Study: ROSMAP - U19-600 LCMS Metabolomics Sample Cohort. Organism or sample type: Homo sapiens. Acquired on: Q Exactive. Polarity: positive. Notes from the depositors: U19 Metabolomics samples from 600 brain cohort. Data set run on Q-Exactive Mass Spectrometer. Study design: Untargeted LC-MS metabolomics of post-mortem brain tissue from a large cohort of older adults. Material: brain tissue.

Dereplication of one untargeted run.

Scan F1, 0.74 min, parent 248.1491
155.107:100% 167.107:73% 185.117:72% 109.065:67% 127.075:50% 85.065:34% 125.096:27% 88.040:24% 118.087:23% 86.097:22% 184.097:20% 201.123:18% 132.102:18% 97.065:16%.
Composition C11H22NO5+; not identified further.
Fragment ions: m/z 185.117 C10H17O3+; m/z 184.097 C9H14NO3+; m/z 167.107 C10H15O2+; m/z 155.107 C9H15O2+; m/z 127.075 C7H11O2+; m/z 125.096 C8H13O+; m/z 109.065 C7H9O+; m/z 97.065 C6H9O+; m/z 85.065 C5H9O+

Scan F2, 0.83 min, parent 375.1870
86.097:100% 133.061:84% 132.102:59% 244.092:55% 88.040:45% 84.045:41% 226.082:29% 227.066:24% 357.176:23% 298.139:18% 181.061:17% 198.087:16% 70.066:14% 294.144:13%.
C15H27N4O7+; most likely C15H26N4O7 as [M+H]+. No structure assigned.
Fragment ions: m/z 357.176 C15H25N4O6+; m/z 298.139 C13H20N3O5+; m/z 244.092 C9H14N3O5+; m/z 227.066 C9H11N2O5+; m/z 226.082 C9H12N3O4+; m/z 198.087 C8H12N3O3+; m/z 181.061 C8H9N2O3+; m/z 133.061 C4H9N2O3+; m/z 132.102 C6H14NO2+; m/z 88.040 C3H6NO2+; m/z 86.097 C5H12N+; m/z 84.045 C4H6NO+; m/z 70.066 C4H8N+
Chance of each structure for C15H26N4O7 [M+H]+: Asp-Gln-Leu, CC(C)CC(NC(=O)C(CCC(N)=O)NC(=O)C(N)CC(=O)O)C(=O)O, p=0.09; Asp-Gln-Ile, CCC(C)C(NC(=O)C(CCC(N)=O)NC(=O)C(N)CC(=O)O)C(=O)O, p=0.04; something else, p=0.87

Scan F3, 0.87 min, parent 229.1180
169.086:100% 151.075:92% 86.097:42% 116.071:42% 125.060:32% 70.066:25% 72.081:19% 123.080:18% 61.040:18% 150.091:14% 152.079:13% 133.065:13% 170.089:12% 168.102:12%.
Composition C10H17N2O4+; not identified further.
Fragment ions: m/z 169.086 C9H13O3+; m/z 168.102 C9H14NO2+; m/z 151.075 C9H11O2+; m/z 150.091 C9H12NO+; m/z 133.065 C9H9O+; m/z 125.060 C7H9O2+; m/z 123.080 C8H11O+; m/z 116.071 C5H10NO2+; m/z 86.097 C5H12N+; m/z 72.081 C4H10N+; m/z 70.066 C4H8N+

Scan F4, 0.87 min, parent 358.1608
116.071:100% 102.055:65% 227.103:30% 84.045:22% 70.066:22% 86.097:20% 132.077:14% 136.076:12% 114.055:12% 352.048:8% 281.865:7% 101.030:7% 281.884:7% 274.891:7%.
C15H24N3O7+; most likely C15H23N3O7 as [M+H]+. No structure assigned.
Fragment ions: m/z 227.103 C10H15N2O4+; m/z 136.076 C8H10NO+; m/z 132.077 C4H10N3O2+; m/z 116.071 C5H10NO2+; m/z 114.055 C5H8NO2+; m/z 102.055 C4H8NO2+; m/z 86.097 C5H12N+; m/z 84.045 C4H6NO+; m/z 70.066 C4H8N+

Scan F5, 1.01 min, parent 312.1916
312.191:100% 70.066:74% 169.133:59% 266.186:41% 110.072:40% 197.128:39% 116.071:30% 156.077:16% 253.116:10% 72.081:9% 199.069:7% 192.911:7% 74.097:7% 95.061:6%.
C15H26N3O4+; most likely C15H25N3O4 as [M+H]+. No structure assigned.
Fragment ions: m/z 312.191 C15H26N3O4+ (precursor); m/z 266.186 C14H24N3O2+; m/z 197.128 C10H17N2O2+; m/z 169.133 C9H17N2O+; m/z 156.077 C6H10N3O2+; m/z 116.071 C5H10NO2+; m/z 110.072 C5H8N3+; m/z 95.061 C5H7N2+; m/z 74.097 C4H12N+; m/z 72.081 C4H10N+; m/z 70.066 C4H8N+
Chance of each structure for C15H25N3O4 [M+H]+: Pro-Val-Pro, CC(C)C(NC(=O)C1CCCN1)C(=O)N1CCCC1C(=O)O, p=0.48; something else, p=0.52
